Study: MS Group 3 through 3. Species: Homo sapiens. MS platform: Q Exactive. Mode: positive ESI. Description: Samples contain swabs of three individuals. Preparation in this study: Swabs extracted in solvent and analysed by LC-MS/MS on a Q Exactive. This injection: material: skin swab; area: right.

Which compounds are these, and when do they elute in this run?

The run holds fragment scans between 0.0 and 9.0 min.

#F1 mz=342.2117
strong (>30%): 87.0446 [C4H7O2+] 89.0602 [C4H9O2+] 103.0393 [C4H7O3+] 133.0861 175.0964 [C8H15O4+] 181.0494 [C9H9O4+] 214.9401 271.0025 297.1540 [C12H25O8+ (C2H7N lost)]
medium (5-30%): 131.0703 [C6H11O3+] 177.1147 [C11H15NO+•] 188.9251 215.9117 250.9764 263.1485 [C12H23O6+ (C2H9NO2 lost)] 268.9917 283.1758 [C12H27O7+ (C2H5NO lost)] 298.1583
C14H32NO8+; most likely C14H28O8 as [M+NH4]+. No structure assigned. Retention 1.5 min.

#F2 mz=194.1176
strong (>30%): 89.0603 135.0442 [C8H7O2+ (C3H9N lost)] 194.1175 [C11H16NO2+ precursor]
medium (5-30%): 79.0555 81.0714 93.0712 107.0494 [C7H7O+ (C4H9NO lost)] 107.0870 109.0663 109.9603 121.0664 131.0873 133.0861 135.0808 [C9H11O+ (C2H5NO lost)] 138.0680 [C8H10O2+•] 149.0598 [C9H9O2+ (C2H7N lost)] 149.0962 [C10H13O+ (CH3NO lost)] 170.9731
Ion formula C11H16NO2+; adduct and structure open. Retention 1.2 min.

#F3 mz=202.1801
strong (>30%): 123.1170 [C9H15+ (C2H9NO2 lost)] 202.1801 [C11H24NO2+ precursor]
medium (5-30%): 81.0705 [C6H9+] 85.0654 [C5H9O+] 95.0862 [C7H11+] 102.0918 124.1203 139.0754 146.1176
weak (<5%): 83.0870 93.0705 [C7H9+] 97.0663 107.0871 111.0808 [C7H11O+ (C4H13NO lost)] 112.0875 167.0704 184.1360 197.0150
Ion formula C11H24NO2+; adduct and structure open. Retention 1.7 min.

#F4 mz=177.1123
strong (>30%): 97.0652 [C6H9O+ (C2H8O3 lost)] 141.0910 [C8H13O2+ (2 H2O lost)]
medium (5-30%): 81.0704 [C6H9+ (C2H8O4 lost)] 95.0860 [C7H11+ (CH6O4 lost)] 98.0685 119.0493 123.0805 [C8H11O+ (3 H2O lost)] 142.0943
weak (<5%): 79.0549 91.0548 [C7H7+ (CH10O4 lost)] 95.0496 105.0703 128.9507 135.9452 146.9613 147.0441 153.9562 161.0598
C8H17O4+; most likely C8H16O4 as [M+H]+. No structure assigned. Retention 0.8 min.
Chance of each structure for C8H16O4 [M+H]+: CC(O)C1(O)CCC(O)OC1C (in silico): 18% | 2,3-Dihydropyrenophorolic acid, CC(O)CCC(O)CCC(=O)O: 4% | not listed: 78%

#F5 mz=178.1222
strong (>30%): 119.0494 [C8H7O+ (C3H9N lost)] 178.1226 [C11H16NO+ precursor]
medium (5-30%): 81.0713 89.0603 91.0547 [C7H7+ (C4H9NO lost)] 95.0505 99.0454 105.0704 [C8H9+ (C3H7NO lost)] 109.0651 [C7H9O+ (C4H7N lost)] 133.0649 [C9H9O+ (C2H7N lost)] 137.0597 147.0460 155.9766 161.0618 174.9876
weak (<5%): 113.9652 133.1030 151.0773
Ion formula C11H16NO+; adduct and structure open. Retention 0.6 min.

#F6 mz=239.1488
strong (>30%): 89.0602 [C4H9O2+] 133.0860 195.1227 [C8H19O5+ (C2H4O lost)]
medium (5-30%): 90.0634 177.1123 [C8H17O4+ (C2H6O2 lost)] 239.1489 [C10H23O6+ precursor]
weak (<5%): 95.0496 99.0445 107.0707 [C4H11O3+] 124.0695 134.0892 151.0964 [C6H15O4+ (C4H8O2 lost)] 181.0483 194.9438 196.1251 216.0478 221.0784 234.0584
Ion formula C10H23O6+; adduct and structure open. Class: Organooxygen compounds. May be an in-source fragment. Retention 0.8 min.

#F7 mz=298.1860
strong (>30%): 87.0446 [C4H7O2+] 89.0602 [C4H9O2+] 103.0394 [C4H7O3+] 133.0860 207.1227 [C9H19O5+ (C3H9NO2 lost)] 253.1279 [C10H21O7+ (C2H7N lost)]
medium (5-30%): 114.0927 121.0862 [C5H13O3+] 131.0703 [C6H11O3+] 136.0635 147.0654 [C6H11O4+] 219.1261 235.1176 [C10H19O6+ (C2H9NO lost)] 253.1034 254.1312 271.0027 281.1416 298.1861 [C12H28NO7+ precursor]
C12H28NO7+; most likely C12H24O7 as [M+NH4]+. No structure assigned. Class: Carboxylic acids and derivatives. Retention 1.2 min.
Chance of each structure for C12H24O7 [M+NH4]+: CCOC(=O)COCCOCCOCCOCCO: 48% | not listed: 52%

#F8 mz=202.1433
strong (>30%): 86.0606 [C4H8NO+] 87.0446 [C4H7O2+] 99.0445 [C5H7O2+] 184.1331 [C10H18NO2+ (H2O lost)]
medium (5-30%): 81.0712 109.0664 111.0445 [C6H7O2+ (C4H13NO lost)] 116.1086 123.1171 [C9H15+ (CH5NO3 lost)] 125.0614 139.0755 [C8H11O2+ (C2H9NO lost)] 141.0908 [C8H13O2+ (C2H7NO lost)] 168.1043 169.0860 184.0970 185.0122 186.1153 202.1469
C10H20NO3+; most likely C10H19NO3 as [M+H]+. No structure assigned. Retention 0.9 min.

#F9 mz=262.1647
strong (>30%): 216.1594 [C11H22NO3+ (CH2O2 lost)]
medium (5-30%): 87.0455 198.1489 [C11H20NO2+ (CH2O2 + H2O lost)] 217.1627 244.1544 [C12H22NO4+ (H2O lost)]
weak (<5%): 95.0508 99.0454 109.0658 109.1027 127.0770 153.0929 180.1403 183.1037 199.1522 209.1194 216.1310 222.0096
C12H24NO5+; most likely C12H23NO5 as [M+H]+. No structure assigned. Class: Carboxylic acids and derivatives. Retention 1.4 min.

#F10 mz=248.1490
strong (>30%): 202.1437 [C10H20NO3+ (CH2O2 lost)] 248.1487 [C11H22NO5+ precursor]
medium (5-30%): 95.0870 124.0885 178.9998 184.1331 [C10H18NO2+ (CH2O2 + H2O lost)] 203.1470 205.0189 215.0928 216.0959 224.9309 230.1421
weak (<5%): 84.0459 99.0456 109.0660 125.0977 213.0771 222.0217
C11H22NO5+; most likely C11H21NO5 as [M+H]+. No structure assigned. Class: Carboxylic acids and derivatives. Retention 0.6 min.

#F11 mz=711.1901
strong (>30%): 123.0443 [C7H7O2+] 127.0391 [C6H7O3+] 139.0390 [C7H7O3+] 163.0389 [C9H7O3+] 247.0598 [C13H11O5+] 287.0550 [C15H11O6+] 289.0705 [C15H13O6+] 291.0860 [C15H15O6+] 409.0923 [C22H17O8+]
medium (5-30%): 135.0459 151.0391 [C8H7O3+] 165.0549 [C9H9O3+] 259.0598 [C14H11O5+] 271.0646 275.0547 [C14H11O6+] 283.0597 [C16H11O5+] 301.0704 [C16H13O6+] 427.1018 [C22H19O9+]
C35H35O16+; most likely C35H34O16 as [M+H]+. No structure assigned. Class: Flavonoids. Retention 1.7 min.
Chance of each structure for C35H34O16 [M+H]+: Oc1cc(O)c2c(c1)OC(c1ccc(O)c(O)c1)C(OC1OCC(O)C(O)C1O)C2c1c(O)cc(O)c2c1OC(c1ccc(O)c(O)c1)C(O)C2 (in silico): 16% | Oc1cc(O)c2c(c1)OC(c1ccc(O)c(O)c1)C(O)C2c1c(OC2OCC(O)C(O)C2O)cc(O)c2c1OC(c1ccc(O)c(O)c1)C(O)C2: 6% | not listed: 78%

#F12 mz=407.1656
strong (>30%): 89.0602 [C4H9O2+] 124.9999 [C2H6O4P+] 133.0858 169.0263 [C4H10O5P+]
medium (5-30%): 98.9854 104.0720 151.0410 177.1142 213.0550 [C13H9O3+] 225.1125 [C12H17O4+] 276.1478 303.0915 304.0944 346.1695 347.1721
weak (<5%): 121.0100 231.0658 283.1829
C14H32O11P+; most likely C14H31O11P as [M+H]+. No structure assigned. Class: Organic phosphoric acids and derivatives. Retention 1.4 min.
Chance of each structure for C14H31O11P [M+H]+: O=P(O)(O)OCCOCCOCCOCCOCCOCCOCCO (in silico): 20% | not listed: 80%

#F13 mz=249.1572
strong (>30%): 249.1573 [C12H22N2NaO2+ precursor]
medium (5-30%): 136.0733 [C6H11NNaO+]
weak (<5%): 107.0871 114.0918 [C6H12NO+] 125.0963 [C8H13O+] 136.0513 [C8H8O2+•] 137.0770 183.0155 183.1019 233.1296
Ion formula C12H22N2NaO2+; adduct and structure open. Retention 1.0 min.

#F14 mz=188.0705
strong (>30%): 146.0600 [C9H8NO+ (C2H2O lost)] 188.0706 [C11H10NO2+ precursor]
medium (5-30%): 81.0713 88.0223 97.0664 99.0817 109.0652 118.0467 118.0654 [C8H8N+ (C3H2O2 lost)] 121.9678 125.0598 127.0770 141.0929 144.0809 [C10H10N+ (CO2 lost)] 147.0634 165.9819 170.0625 171.0649
Ion formula C11H10NO2+; adduct and structure open. Retention 1.0 min.

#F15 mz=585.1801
strong (>30%): 123.0443 [C7H7O2+] 139.0390 [C7H7O3+] 291.0862 [C15H15O6+]
medium (5-30%): 140.0443 147.0441 [C9H7O2+] 165.0546 [C9H9O3+] 292.0896
weak (<5%): 85.0298 97.0294 115.0403 124.0491 151.0414 163.0413 181.0519 207.0682 235.0626 271.0862 273.0809
Ion formula C26H33O15+; adduct and structure open. Class: Flavonoids. Retention 1.6 min.

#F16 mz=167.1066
strong (>30%): 81.0705 [C6H9+ (C4H6O2 lost)] 84.9602 107.0859 [C8H11+ (C2H4O2 lost)] 109.0651 [C7H9O+ (C3H6O lost)] 121.1014 [C9H13+ (CH2O2 lost)] 123.0806 [C8H11O+ (C2H4O lost)] 141.0546 167.1090
medium (5-30%): 79.0548 [C6H7+ (C4H8O2 lost)] 85.0653 [C5H9O+ (C5H6O lost)] 93.0704 [C7H9+ (C3H6O2 lost)] 95.0860 [C7H11+ (C3H4O2 lost)] 109.0288 [C6H5O2+ (C4H10 lost)] 116.9665 125.0599 [C7H9O2+ (C3H6 lost)] 125.0962 [C8H13O+ (C2H2O lost)] 131.0857 [C10H11+ (2 H2O lost)] 149.0961 [C10H13O+ (H2O lost)]
C10H15O2+; most likely C10H14O2 as [M+H]+. No structure assigned. Retention 1.5 min.

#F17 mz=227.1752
strong (>30%): 227.1752 [C12H23N2O2+ precursor]
medium (5-30%): 96.0812 [C6H10N+] 114.0916 [C6H12NO+] 209.1648 [C12H21N2O+ (H2O lost)]
weak (<5%): 79.0548 [C6H7+] 97.0653 97.0844 113.1076 [C6H13N2+] 115.0757 [C6H11O2+] 115.0948 167.0701 183.1138 210.1680
Ion formula C12H23N2O2+; adduct and structure open. Retention 1.0 min.

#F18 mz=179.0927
strong (>30%): 137.0822 [C6H9N4+ (C2H2O lost)]
medium (5-30%): 95.0608 [C5H7N2+ (C3H4N2O lost)] 138.0860 147.0440 179.0927 [C8H11N4O+ precursor]
weak (<5%): 91.0546 93.0702 96.0638 110.0717 119.0493 120.0560 133.0646 135.0800 161.0598 161.0820 163.0752
Tentative composition C8H11N4O+. Retention 0.0 min.

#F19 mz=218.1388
strong (>30%): 183.1016 [C10H15O3+ (H2O + NH3 lost)]
medium (5-30%): 87.0446 [C4H7O2+] 99.0445 [C5H7O2+] 100.1125 123.0806 [C8H11O+ (C2H9NO3 lost)] 125.0612 127.0756 [C7H11O2+ (C3H9NO2 lost)] 137.0965 [C9H13O+ (CH7NO3 lost)] 141.0912 [C8H13O2+ (C2H7NO2 lost)] 155.1068 [C9H15O2+ (CH5NO2 lost)] 165.0910 [C10H13O2+ (2 H2O + NH3 lost)] 184.1051 194.9437
weak (<5%): 86.0614 91.0557 95.0869 119.0874 183.0791
C10H20NO4+; most likely C10H16O4 as [M+NH4]+. No structure assigned. Retention 1.5 min.
Chance of each structure for C10H16O4 [M+NH4]+: 6,9-dioxo-decanoic acid, CC(=O)CCC(=O)CCCCC(=O)O: 17% | not listed: 83%

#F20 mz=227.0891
strong (>30%): 125.0963 [C8H13O+] 227.0889 [C9H16NaO5+ precursor]
medium (5-30%): 93.0704 [C7H9+] 99.0445 [C5H7O2+] 107.0859 [C8H11+] 109.0653 [C7H9O+] 109.1015 [C8H13+] 113.9653 121.0649 [C8H9O+] 123.0807 [C8H11O+] 125.0597 [C7H9O2+] 151.1118 165.0934 167.0702 [C9H11O3+ (H5NaO2 lost)] 181.0492 197.0421 [C7H10NaO5+ (C2H6 lost)] 209.0833 209.1566
C9H16NaO5+; most likely C9H16O5 as [M+Na]+. No structure assigned. This ion alone may not settle the call. Retention 1.6 min.

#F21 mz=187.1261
strong (>30%): 88.0221 [C3H6NS+ (C6H13N lost)] 187.1262 [C9H19N2S+ precursor]
medium (5-30%): 83.0870
weak (<5%): 95.0804 136.1520
C9H19N2S+; most likely C9H18N2S as [M+H]+. No structure assigned. Retention 0.4 min.
Chance of each structure for C9H18N2S [M+H]+: 3-cyclohexyl-1,1-dimethylthiourea, CN(C)C(=S)NC1CCCCC1: 28% | 3-butyl-2,3,6,7-tetrahydro-1,4-thiazepin-5-amine, CCCCC1CSCCC(N)=N1: 3% | not listed: 69%

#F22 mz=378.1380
strong (>30%): 140.0468 [C7H8O3+•] 155.0703 [C8H11O3+] 199.0631 [C12H9NO2+•]
medium (5-30%): 85.0299 95.0506 123.0444 [C7H7O2+] 136.0750 141.0516 156.0755 181.0520 [C12H7NO+•] 199.0430 200.0665 261.1313
weak (<5%): 125.0975 140.0700 145.0508 180.0885 299.1127
Ion formula C15H24NO10+; adduct and structure open. Class: Tannins. Retention 1.1 min.
